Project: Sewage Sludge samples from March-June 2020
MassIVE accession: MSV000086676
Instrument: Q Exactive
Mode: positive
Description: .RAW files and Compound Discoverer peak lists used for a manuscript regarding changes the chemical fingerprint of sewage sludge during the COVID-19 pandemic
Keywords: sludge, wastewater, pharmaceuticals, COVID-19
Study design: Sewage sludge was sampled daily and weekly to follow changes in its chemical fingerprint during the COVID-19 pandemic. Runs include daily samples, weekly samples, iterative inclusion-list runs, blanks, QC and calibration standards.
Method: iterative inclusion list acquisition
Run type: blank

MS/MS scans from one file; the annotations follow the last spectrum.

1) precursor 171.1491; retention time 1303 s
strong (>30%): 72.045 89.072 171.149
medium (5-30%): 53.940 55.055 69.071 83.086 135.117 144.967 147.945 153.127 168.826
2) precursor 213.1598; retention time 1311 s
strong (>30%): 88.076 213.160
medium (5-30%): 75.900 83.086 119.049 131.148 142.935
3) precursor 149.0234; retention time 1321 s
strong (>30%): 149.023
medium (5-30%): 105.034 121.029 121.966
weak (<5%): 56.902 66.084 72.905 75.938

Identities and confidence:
1 (171.1491): C9H19N2O+; most likely C9H18N2O as [M+H]+. No structure assigned. (p = 0.91).
Annotated peaks: 171.149: C9H19N2O+ precursor; 89.072: C3H9N2O+; 83.086: C6H11+; 72.045: C3H6NO+; 69.071: C5H9+; 55.055: C4H7+
Ranked candidates for C9H18N2O [M+H]+: 3-Cyclohexyl-1,1-dimethylurea, CN(C)C(=O)NC1CCCCC1 (0.49); none of these (0.51)
2 (213.1598): C11H21N2O2+; most likely C11H20N2O2 as [M+H]+. No structure assigned.
Annotated peaks: 213.160: C11H21N2O2+ precursor; 88.076: C4H10NO+; 83.086: C6H11+
3 (149.0234): Ion formula C8H5O3+; adduct and structure open. (p = 0.98).
Annotated peaks: 149.023: C8H5O3+ precursor; 121.029: C7H5O2+; 105.034: C7H5O+
